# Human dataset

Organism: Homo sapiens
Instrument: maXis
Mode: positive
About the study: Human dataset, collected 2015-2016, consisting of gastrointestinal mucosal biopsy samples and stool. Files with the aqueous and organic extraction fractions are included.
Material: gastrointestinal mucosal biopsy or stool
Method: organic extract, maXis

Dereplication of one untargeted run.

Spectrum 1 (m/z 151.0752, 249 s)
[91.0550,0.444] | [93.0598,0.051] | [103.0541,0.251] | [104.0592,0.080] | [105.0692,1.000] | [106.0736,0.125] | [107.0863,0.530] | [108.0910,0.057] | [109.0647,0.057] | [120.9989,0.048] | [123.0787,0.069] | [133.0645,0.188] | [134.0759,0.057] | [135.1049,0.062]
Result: Likely formula C9H10O2 ([M+H]+, ion C9H11O2+).
Chance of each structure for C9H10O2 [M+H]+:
  4-oxatricyclo[5.2.1.02,6]dec-1(9)-en-3-one, O=C1OCC2C3CC=C(C3)C12, p=5%
  3,5-dimethylbenzoic acid, Cc1cc(C)cc(C(=O)O)c1, p=3%
  3,4-Dimethylbenzoic acid, Cc1ccc(C(=O)O)cc1C, p=3%
  other, p=89%
Fragment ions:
  91.0550 C7H7+
  103.0541 C8H7+
  105.0692 C8H9+
  107.0863 C8H11+
  109.0647 C7H9O+
  123.0787 C8H11O+
  133.0645 C9H9O+

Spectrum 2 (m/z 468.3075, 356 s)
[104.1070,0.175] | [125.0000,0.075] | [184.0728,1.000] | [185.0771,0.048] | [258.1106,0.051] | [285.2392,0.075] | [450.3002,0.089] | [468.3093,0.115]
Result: [M+H]+ of LPC 14:0, C22H46NO7P (rule-based lipid annotation).
Fragment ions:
  104.1070 C5H14NO+
  125.0000 C2H6O4P+
  258.1106 C8H21NO6P+
  285.2392 C17H33O3+
  450.3002 C22H45NO6P+
  468.3093 C22H47NO7P+ precursor

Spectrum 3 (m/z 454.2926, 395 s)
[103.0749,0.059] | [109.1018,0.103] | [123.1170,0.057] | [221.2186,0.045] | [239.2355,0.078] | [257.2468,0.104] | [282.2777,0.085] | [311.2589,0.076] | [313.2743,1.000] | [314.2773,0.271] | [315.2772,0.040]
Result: LPE 16:0, C21H44NO7P, [M+H]+; lysophosphatidylethanolamine by its class-specific fragments.
Fragment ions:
  103.0749 C5H11O2+
  109.1018 C8H13+
  123.1170 C9H15+
  239.2355 C16H31O+
  257.2468 C16H33O2+
  282.2777 C18H36NO+
  311.2589 C19H35O3+
  313.2743 C19H37O3+

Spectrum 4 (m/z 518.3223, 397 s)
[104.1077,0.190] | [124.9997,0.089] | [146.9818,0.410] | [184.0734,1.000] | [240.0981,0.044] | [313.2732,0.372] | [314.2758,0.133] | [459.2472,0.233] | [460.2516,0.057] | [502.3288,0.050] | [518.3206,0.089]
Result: Composition C24H50NNaO7P+; not identified further. Class: Glycerophospholipids.
Fragment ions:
  104.1077 C5H14NO+
  146.9818 C2H5NaO4P+
  313.2732 C19H37O3+
  459.2472 C21H41NaO7P+
  518.3206 C24H50NNaO7P+ precursor

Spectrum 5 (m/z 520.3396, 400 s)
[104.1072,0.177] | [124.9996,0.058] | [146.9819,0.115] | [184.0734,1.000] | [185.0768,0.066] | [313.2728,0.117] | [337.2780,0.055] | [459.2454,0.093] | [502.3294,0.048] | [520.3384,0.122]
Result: Likely formula C26H50NO7P ([M+H]+, ion C26H51NO7P+). Class: Glycerophospholipids.
Fragment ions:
  104.1072 C5H14NO+
  124.9996 C2H6O4P+
  313.2728 C19H37O3+
  502.3294 C26H49NO6P+
  520.3384 C26H51NO7P+ precursor

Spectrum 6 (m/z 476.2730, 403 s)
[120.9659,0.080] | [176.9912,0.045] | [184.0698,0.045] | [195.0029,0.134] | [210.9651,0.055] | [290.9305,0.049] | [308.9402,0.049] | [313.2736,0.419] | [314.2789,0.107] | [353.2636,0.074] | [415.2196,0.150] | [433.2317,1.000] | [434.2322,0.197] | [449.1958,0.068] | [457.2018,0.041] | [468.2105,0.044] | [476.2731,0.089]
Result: C21H44NO7P, [M+Na]+: LPE 16:0 or an isomer (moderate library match). (lysophosphatidylethanolamine).
Fragment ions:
  176.9912 C3H7NaO5P+
  195.0029 C3H9NaO6P+
  313.2736 C19H37O3+
  353.2636 C19H38NaO4+
  415.2196 C19H37NaO6P+
  433.2317 C19H39NaO7P+
  476.2731 C21H44NNaO7P+ precursor

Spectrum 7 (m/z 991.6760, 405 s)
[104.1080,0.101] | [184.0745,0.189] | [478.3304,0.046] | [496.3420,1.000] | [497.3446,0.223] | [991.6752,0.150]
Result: Composition C48H101N2O14P2+; not identified further. Class: Glycerophospholipids.
Fragment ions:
  104.1080 C5H14NO+
  991.6752 C48H101N2O14P2+ precursor

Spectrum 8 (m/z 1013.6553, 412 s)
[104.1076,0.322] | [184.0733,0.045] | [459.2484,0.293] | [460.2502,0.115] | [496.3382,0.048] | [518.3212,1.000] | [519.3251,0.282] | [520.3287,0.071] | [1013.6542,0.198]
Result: Composition C48H100N2NaO14P2+; not identified further. Class: Glycerophospholipids.
Fragment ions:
  104.1076 C5H14NO+
  1013.6542 C48H100N2NaO14P2+ precursor

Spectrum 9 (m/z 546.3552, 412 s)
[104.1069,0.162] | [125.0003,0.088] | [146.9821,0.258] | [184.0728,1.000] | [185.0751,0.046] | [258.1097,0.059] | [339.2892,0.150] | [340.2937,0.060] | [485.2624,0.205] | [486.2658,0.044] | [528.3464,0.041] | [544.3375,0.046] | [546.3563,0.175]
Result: Likely formula C28H52NO7P ([M+H]+, ion C28H53NO7P+). Class: Glycerophospholipids.
Fragment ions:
  104.1069 C5H14NO+
  125.0003 C2H6O4P+
  339.2892 C21H39O3+
  528.3464 C28H51NO6P+
  546.3563 C28H53NO7P+ precursor

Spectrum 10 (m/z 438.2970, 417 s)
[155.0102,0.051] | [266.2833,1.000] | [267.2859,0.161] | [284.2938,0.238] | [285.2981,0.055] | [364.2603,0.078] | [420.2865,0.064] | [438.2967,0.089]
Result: LPE O-16:1, C21H44NO6P, [M+H]+ (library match). Compound class: ether lysophosphatidylethanolamine.
Fragment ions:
  155.0102 C3H8O5P+
  266.2833 C18H36N+
  284.2938 C18H38NO+
  364.2603 C18H39NO4P+
  420.2865 C21H43NO5P+
  438.2967 C21H45NO6P+ precursor

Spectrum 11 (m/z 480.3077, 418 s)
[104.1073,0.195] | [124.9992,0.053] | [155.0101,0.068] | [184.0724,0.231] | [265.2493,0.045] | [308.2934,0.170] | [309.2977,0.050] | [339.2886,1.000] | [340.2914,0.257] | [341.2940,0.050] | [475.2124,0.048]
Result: Composition C23H47NO7P+; not identified further. Class: Glycerophospholipids.
Fragment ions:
  104.1073 C5H14NO+
  124.9992 C2H6O4P+
  155.0101 C3H8O5P+
  308.2934 C20H38NO+
  339.2886 C21H39O3+

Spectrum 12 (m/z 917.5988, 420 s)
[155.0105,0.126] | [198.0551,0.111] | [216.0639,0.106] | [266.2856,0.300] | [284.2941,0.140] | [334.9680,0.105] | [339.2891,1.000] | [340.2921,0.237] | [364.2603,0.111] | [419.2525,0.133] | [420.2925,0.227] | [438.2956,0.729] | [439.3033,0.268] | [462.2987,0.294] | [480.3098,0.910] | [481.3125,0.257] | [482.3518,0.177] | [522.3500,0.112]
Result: Unknown.

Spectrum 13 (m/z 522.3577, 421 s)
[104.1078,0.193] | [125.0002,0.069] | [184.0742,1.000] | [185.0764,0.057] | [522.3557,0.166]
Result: Composition C26H53NO7P+; not identified further. Class: Glycerophospholipids.
Fragment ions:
  104.1078 C5H14NO+
  125.0002 C2H6O4P+
  522.3557 C26H53NO7P+ precursor

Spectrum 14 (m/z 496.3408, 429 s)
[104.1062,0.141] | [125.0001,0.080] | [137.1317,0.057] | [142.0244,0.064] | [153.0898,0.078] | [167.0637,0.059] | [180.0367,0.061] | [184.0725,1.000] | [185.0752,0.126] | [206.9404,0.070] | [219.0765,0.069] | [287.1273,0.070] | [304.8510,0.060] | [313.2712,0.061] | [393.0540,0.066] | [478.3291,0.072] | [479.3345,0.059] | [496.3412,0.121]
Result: LPC 16:0, C24H50NO7P, [M+H]+; lysophosphatidylcholine by its class-specific fragments. Branching and the place of the chain on the backbone are not determined.
Fragment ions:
  104.1062 C5H14NO+
  125.0001 C2H6O4P+
  137.1317 C10H17+
  153.0898 C9H13O2+
  219.0765 C9H16O4P+
  313.2712 C19H37O3+
  478.3291 C24H49NO6P+
  496.3412 C24H51NO7P+ precursor

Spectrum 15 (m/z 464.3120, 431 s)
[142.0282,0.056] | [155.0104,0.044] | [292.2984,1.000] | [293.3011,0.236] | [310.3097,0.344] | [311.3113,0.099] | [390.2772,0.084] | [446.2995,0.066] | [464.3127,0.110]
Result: [M+H]+ of C23H46NO6P. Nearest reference: LPE O-18:2; the fit is partial. Class: ether lysophosphatidylethanolamine.
Fragment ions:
  155.0104 C3H8O5P+
  292.2984 C20H38N+
  310.3097 C20H40NO+
  390.2772 C20H41NO4P+
  446.2995 C23H45NO5P+
  464.3127 C23H47NO6P+ precursor

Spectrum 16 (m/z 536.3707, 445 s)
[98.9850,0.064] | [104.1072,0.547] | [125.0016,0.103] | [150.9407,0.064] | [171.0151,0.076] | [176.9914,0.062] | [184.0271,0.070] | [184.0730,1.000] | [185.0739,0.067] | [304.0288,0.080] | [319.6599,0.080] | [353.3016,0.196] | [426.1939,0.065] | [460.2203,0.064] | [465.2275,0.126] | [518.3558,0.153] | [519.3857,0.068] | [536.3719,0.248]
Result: Level 3: LPC 19:1 | C27H54NO7P | [M+H]+.
Fragment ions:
  98.9850 H4O4P+
  104.1072 C5H14NO+
  353.3016 C22H41O3+
  518.3558 C27H53NO6P+
  536.3719 C27H55NO7P+ precursor

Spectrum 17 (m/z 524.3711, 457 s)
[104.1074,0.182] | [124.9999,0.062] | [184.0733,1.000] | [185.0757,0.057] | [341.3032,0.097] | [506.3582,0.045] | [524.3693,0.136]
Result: lysophosphatidylcholine; LPC 18:0; C26H54NO7P; [M+H]+.
Fragment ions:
  104.1074 C5H14NO+
  124.9999 C2H6O4P+
  341.3032 C21H41O3+
  506.3582 C26H53NO6P+
  524.3693 C26H55NO7P+ precursor

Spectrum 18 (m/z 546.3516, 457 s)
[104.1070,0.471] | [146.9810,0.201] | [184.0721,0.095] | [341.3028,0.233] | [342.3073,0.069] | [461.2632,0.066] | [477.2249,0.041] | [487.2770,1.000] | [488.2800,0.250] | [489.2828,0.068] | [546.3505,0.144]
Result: C26H54NO7P, [M+Na]+: LPC 18:0 or an isomer (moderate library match). Class: lysophosphatidylcholine.
Fragment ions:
  104.1070 C5H14NO+
  146.9810 C2H5NaO4P+
  341.3028 C21H41O3+
  487.2770 C23H45NaO7P+
  546.3505 C26H54NNaO7P+ precursor

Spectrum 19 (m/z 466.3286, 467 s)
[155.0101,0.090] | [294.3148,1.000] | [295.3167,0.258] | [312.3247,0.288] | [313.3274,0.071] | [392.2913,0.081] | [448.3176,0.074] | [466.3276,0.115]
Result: Likely formula C23H48NO6P ([M+H]+, ion C23H49NO6P+). Class: Glycerophospholipids.
Chance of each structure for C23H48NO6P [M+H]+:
  CCCCCCCCC=CCCCCCCCCNCCOP(=O)(O)OCC(O)CO (in silico), p=9%
  other, p=91%
Fragment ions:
  155.0101 C3H8O5P+
  294.3148 C20H40N+
  312.3247 C20H42NO+
  392.2913 C20H43NO4P+
  448.3176 C23H47NO5P+
  466.3276 C23H49NO6P+ precursor

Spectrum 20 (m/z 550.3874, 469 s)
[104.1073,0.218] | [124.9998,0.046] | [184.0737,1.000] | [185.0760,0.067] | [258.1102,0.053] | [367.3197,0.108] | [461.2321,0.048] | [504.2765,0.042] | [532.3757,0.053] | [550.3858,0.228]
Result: Lipid: LPC 20:1 (C28H56NO7P, [M+H]+).
Fragment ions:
  104.1073 C5H14NO+
  124.9998 C2H6O4P+
  367.3197 C23H43O3+
  532.3757 C28H55NO6P+
  550.3858 C28H57NO7P+ precursor

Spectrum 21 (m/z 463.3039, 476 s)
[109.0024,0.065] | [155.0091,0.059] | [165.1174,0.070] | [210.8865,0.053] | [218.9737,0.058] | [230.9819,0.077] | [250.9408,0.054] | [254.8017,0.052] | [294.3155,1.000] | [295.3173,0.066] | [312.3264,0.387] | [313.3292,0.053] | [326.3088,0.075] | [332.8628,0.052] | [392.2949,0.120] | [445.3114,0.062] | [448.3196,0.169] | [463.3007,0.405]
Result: Unknown.

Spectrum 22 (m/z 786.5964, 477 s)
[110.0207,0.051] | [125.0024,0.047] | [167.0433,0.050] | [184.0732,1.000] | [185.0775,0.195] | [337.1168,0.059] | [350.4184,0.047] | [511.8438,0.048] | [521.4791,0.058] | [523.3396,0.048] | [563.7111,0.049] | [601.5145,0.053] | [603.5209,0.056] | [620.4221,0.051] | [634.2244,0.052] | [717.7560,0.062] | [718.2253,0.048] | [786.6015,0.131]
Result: [M+H]+ of PC 36:2, C44H84NO8P (rule-based lipid annotation).
Fragment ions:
  337.1168 C17H22O5P+
  523.3396 C26H52O8P+
  601.5145 C39H69O4+
  620.4221 C32H63NO8P+
  786.6015 C44H85NO8P+ precursor

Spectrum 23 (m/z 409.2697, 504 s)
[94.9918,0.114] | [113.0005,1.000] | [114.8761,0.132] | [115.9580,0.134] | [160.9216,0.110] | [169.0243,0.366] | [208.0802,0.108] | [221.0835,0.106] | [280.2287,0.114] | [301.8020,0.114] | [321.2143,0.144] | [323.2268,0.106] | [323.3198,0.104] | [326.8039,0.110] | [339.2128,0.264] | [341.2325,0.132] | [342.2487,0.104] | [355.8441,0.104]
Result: Unassigned.

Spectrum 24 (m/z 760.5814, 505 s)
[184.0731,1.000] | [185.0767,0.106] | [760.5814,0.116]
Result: [M+H]+ of PC 34:1, C42H82NO8P (rule-based lipid annotation).

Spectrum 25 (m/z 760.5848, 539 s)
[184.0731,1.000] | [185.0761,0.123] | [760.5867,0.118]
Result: [M+H]+ of PC 34:1, C42H82NO8P (rule-based lipid annotation).

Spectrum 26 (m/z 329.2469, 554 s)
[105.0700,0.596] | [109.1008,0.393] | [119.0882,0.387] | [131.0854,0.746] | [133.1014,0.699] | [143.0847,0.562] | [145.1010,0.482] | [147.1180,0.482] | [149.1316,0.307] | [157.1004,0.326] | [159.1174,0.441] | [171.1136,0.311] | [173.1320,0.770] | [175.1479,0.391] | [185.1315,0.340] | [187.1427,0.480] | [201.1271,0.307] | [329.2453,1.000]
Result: Composition C22H33O2+; not identified further.
Fragment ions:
  105.0700 C8H9+
  109.1008 C8H13+
  131.0854 C10H11+
  133.1014 C10H13+
  143.0847 C11H11+
  145.1010 C11H13+
  149.1316 C11H17+
  157.1004 C12H13+
  159.1174 C12H15+
  173.1320 C13H17+
  175.1479 C13H19+
  185.1315 C14H17+
  201.1271 C14H17O+
  329.2453 C22H33O2+ precursor

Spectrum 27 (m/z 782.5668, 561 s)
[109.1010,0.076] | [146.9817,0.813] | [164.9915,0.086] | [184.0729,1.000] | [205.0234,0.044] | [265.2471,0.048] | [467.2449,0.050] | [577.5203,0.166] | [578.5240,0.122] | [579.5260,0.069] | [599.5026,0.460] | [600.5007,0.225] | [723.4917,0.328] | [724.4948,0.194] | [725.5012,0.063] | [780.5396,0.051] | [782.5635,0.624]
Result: Composition C42H82NNaO8P+; not identified further. Class: Glycerophospholipids.
Fragment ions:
  109.1010 C8H13+
  146.9817 C2H5NaO4P+
  164.9915 C2H7NaO5P+
  205.0234 C5H11NaO5P+
  723.4917 C39H73NaO8P+
  725.5012 C39H75NaO8P+
  782.5635 C42H82NNaO8P+ precursor

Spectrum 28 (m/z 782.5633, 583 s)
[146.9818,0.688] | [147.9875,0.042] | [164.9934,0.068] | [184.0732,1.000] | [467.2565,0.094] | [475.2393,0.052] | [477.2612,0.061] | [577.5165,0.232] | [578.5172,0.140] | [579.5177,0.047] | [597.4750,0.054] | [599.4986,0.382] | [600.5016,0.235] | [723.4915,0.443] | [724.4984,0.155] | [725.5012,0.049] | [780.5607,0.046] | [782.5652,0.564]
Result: Composition C42H82NNaO8P+; not identified further. Class: Glycerophospholipids.
Fragment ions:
  146.9818 C2H5NaO4P+
  475.2393 C21H41NaO8P+
  723.4915 C39H73NaO8P+

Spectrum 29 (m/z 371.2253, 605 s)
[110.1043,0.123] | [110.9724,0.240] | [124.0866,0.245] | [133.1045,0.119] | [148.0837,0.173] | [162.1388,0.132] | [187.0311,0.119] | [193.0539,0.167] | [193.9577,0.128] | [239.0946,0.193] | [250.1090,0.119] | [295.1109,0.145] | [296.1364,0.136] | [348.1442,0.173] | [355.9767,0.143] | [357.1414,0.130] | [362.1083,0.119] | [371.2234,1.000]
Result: No annotation.
